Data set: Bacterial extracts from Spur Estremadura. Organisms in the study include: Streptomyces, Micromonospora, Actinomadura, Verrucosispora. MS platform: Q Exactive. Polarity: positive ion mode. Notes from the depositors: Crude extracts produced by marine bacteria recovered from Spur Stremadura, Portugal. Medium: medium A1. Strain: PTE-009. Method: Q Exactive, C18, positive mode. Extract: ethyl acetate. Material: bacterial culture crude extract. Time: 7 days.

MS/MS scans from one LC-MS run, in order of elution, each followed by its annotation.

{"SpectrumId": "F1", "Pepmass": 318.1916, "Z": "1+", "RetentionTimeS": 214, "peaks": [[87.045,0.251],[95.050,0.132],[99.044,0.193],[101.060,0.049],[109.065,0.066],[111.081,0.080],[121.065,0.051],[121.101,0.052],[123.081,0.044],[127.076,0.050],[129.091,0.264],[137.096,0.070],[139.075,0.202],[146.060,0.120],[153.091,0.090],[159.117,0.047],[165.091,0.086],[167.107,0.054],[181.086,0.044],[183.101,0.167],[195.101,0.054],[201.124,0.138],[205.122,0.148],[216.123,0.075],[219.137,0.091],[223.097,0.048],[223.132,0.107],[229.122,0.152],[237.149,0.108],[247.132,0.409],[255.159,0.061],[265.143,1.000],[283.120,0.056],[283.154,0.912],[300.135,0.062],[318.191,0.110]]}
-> Fragments: 283.154 C15H23O5+, 265.143 C15H21O4+. Likely formula C15H24O6 ([M+NH4]+, ion C15H28NO6+). (p = 0.91)

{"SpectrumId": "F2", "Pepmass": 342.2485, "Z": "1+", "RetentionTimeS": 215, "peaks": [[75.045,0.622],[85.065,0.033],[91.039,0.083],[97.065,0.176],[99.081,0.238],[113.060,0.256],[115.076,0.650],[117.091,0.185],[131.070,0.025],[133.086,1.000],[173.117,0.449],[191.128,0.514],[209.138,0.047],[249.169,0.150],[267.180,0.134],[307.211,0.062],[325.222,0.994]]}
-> Fragments: 325.222 C15H33O7+, 133.086 C6H13O3+, 115.076 C6H11O2+, 75.045 C3H7O2+. Likely formula C15H32O7 ([M+NH4]+, ion C15H36NO7+). (p = 0.99).
Candidates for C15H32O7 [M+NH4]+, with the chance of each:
  CC(O)COCC(COCC(C)OCC(C)O)OCC(C)O: 0.12
  not listed: 0.88

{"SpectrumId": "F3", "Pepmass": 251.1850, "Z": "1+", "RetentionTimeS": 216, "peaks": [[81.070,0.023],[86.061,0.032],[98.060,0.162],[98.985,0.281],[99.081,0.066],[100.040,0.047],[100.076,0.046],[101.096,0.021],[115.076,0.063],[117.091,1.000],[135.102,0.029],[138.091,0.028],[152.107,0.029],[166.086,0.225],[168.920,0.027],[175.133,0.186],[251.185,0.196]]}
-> Likely formula C12H26O5 ([M+H]+, ion C12H27O5+). Class: Organooxygen compounds. (p = 0.96).
Candidates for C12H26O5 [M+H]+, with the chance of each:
  CC(O)COC(C)COCC(C)OCC(C)O: 0.13
  Tetrapropylene glycol, CC(O)COC(C)COC(C)COC(C)CO: 0.11
  CC(O)COCC(C)OC(C)COCC(C)O: 0.10
  not listed: 0.66

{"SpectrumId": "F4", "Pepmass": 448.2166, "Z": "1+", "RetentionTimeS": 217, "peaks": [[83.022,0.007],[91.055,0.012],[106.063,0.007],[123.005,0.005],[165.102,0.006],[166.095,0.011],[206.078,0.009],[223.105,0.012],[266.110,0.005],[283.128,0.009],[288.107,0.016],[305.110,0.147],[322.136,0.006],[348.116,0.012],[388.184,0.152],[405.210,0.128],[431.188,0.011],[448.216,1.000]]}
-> Not annotated.

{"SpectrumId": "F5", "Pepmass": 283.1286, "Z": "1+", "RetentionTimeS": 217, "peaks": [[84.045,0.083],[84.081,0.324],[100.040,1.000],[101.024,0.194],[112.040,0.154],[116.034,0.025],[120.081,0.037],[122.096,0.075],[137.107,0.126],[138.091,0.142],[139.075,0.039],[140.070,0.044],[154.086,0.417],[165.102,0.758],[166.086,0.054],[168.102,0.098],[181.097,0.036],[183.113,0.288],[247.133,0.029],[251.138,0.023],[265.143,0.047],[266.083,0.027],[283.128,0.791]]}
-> Ion formula C13H19N2O5+; adduct and structure open. (p = 0.97)

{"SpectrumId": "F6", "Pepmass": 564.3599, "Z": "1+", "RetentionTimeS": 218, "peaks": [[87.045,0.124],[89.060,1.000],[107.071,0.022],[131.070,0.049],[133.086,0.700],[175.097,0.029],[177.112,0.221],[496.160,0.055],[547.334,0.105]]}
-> Fragments: 133.086 C6H13O3+, 89.060 C4H9O2+. Putatively dodecaethylene glycol (C24H50O13, [M+NH4]+): C(COCCOCCOCCOCCOCCOCCOCCO)OCCOCCOCCOCCO Isomers are not excluded. (Organic oxygen compounds / Organooxygen compounds)

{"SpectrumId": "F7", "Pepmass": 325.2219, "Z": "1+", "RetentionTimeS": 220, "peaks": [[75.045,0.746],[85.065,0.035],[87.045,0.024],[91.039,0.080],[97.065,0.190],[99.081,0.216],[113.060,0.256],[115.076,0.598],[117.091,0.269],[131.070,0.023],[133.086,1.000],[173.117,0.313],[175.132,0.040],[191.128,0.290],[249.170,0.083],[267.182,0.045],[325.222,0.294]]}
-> Likely formula C15H32O7 ([M+H]+, ion C15H33O7+). (p = 0.98).
Candidates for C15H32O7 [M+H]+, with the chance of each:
  CC(O)COCC(COCC(C)OCC(C)O)OCC(C)O: 0.12
  CC(O)COC(C)COCC(O)COC(C)COC(C)CO: 0.05
  not listed: 0.83

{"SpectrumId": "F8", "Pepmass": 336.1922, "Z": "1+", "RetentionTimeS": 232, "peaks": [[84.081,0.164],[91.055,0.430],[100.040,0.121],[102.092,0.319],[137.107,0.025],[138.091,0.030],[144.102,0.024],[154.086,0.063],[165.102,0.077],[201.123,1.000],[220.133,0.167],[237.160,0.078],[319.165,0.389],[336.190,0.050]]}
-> Fragments: 201.123 C9H17N2O3+, 91.055 C7H7+. Likely formula C17H25N3O4 ([M+H]+, ion C17H26N3O4+). Class: Benzene and substituted derivatives. (p = 0.95)

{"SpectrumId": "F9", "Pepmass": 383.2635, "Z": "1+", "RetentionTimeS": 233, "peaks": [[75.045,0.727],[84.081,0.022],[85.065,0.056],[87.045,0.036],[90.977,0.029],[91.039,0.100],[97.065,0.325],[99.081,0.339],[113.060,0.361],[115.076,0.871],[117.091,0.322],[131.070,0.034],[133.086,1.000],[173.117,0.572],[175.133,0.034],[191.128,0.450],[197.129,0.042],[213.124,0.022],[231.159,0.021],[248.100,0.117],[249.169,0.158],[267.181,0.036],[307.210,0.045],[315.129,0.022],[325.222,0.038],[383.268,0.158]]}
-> Likely formula C18H38O8 ([M+H]+, ion C18H39O8+). Class: Organooxygen compounds. (p = 0.94)

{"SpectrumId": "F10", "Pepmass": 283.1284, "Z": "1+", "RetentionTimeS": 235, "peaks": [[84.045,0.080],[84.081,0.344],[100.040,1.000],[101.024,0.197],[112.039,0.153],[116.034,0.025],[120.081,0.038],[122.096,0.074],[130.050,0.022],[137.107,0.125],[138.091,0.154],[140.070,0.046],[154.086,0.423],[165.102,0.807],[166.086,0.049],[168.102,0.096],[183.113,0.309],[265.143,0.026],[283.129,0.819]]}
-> Ion formula C13H19N2O5+; adduct and structure open. (p = 0.97)

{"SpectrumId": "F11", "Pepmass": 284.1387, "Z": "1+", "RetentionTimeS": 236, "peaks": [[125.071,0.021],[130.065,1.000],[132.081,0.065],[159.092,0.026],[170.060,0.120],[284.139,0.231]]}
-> [M+H]+, C16H17N3O2, O=C1NC(Cc2c[nH]c3ccccc23)C(=O)N2CCCC12, cyclo(L-Trp-L-Pro) [level 2] Regioisomers cannot be ruled out by MS2. (Organic acids and derivatives / Carboxylic acids and derivatives)

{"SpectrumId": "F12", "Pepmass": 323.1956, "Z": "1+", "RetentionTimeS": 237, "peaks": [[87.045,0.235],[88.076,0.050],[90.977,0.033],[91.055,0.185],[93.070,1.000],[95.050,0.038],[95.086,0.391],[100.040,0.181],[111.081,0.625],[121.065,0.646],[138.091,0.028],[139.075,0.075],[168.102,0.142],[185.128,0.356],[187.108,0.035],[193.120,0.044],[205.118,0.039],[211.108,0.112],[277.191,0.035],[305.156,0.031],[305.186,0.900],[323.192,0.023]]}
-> Ion formula probably C17H27N2O4+. (p = 0.64)

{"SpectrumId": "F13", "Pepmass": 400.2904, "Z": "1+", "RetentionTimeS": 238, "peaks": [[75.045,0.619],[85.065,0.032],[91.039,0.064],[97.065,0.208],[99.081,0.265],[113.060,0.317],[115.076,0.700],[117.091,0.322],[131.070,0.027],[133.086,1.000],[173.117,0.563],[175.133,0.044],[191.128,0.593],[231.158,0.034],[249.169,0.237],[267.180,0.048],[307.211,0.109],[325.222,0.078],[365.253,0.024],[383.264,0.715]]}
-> Likely formula C18H38O8 ([M+NH4]+, ion C18H42NO8+). (p = 0.90)

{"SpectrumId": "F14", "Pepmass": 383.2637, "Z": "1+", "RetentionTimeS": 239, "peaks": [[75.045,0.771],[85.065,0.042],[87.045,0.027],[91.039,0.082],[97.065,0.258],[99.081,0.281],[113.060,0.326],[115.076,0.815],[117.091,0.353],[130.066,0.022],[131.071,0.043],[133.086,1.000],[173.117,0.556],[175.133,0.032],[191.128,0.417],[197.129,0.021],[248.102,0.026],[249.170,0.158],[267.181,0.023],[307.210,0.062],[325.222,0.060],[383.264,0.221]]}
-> Main product ions: 173.117 C9H17O3+, 133.086 C6H13O3+, 115.076 C6H11O2+, 75.045 C3H7O2+. Likely formula C18H38O8 ([M+H]+, ion C18H39O8+). Class: Organooxygen compounds. (p = 0.95)

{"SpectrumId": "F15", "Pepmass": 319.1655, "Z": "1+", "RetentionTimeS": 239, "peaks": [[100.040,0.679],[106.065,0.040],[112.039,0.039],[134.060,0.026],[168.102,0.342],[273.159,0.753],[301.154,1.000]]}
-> Ion formula C17H23N2O4+; adduct and structure open. (p = 0.92)

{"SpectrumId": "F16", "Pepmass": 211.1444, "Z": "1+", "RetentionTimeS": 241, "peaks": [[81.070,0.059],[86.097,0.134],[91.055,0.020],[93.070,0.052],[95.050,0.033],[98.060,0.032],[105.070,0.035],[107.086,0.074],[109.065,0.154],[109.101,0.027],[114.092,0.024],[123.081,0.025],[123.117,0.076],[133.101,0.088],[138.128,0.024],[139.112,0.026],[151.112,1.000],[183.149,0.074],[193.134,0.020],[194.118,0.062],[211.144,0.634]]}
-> Assigned ions: 151.112 C10H15O+, 109.065 C7H9O+, 86.097 C5H12N+. Likely formula C11H18N2O2 ([M+H]+, ion C11H19N2O2+). (p = 1.00).
Candidates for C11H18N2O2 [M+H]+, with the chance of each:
  Cyclo(proline-leucine), CC(C)CC1NC(=O)C2CCCN2C1=O: 0.27
  (4,7,7-trimethyl-3-oxo-2-bicyclo[2.2.1]heptanyl)urea, CC12CCC(C(NC(N)=O)C1=O)C2(C)C: 0.06
  CC1(C)C2NC(=O)NC(=O)C2(C)C1(C)C: 0.03
  not listed: 0.64

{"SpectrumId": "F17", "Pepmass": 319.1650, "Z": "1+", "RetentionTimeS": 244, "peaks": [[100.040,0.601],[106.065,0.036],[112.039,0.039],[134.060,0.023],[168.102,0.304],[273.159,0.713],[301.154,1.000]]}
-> Main product ions: 301.154 C17H21N2O3+, 273.159 C16H21N2O2+, 168.102 C9H14NO2+, 100.040 C4H6NO2+. Ion formula C17H23N2O4+; adduct and structure open. (p = 0.92)

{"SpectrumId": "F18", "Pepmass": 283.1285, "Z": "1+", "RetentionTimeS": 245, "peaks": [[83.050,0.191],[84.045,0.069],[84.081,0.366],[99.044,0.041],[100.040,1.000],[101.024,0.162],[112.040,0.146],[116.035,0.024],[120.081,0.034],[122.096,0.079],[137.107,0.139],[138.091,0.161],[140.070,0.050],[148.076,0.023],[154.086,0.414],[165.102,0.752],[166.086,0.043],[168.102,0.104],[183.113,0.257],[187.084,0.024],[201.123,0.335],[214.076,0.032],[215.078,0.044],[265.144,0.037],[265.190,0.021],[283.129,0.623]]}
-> Peaks explained: 165.102 C9H13N2O+, 154.086 C8H12NO2+, 100.040 C4H6NO2+. Ion formula C13H19N2O5+; adduct and structure open. (p = 0.97)
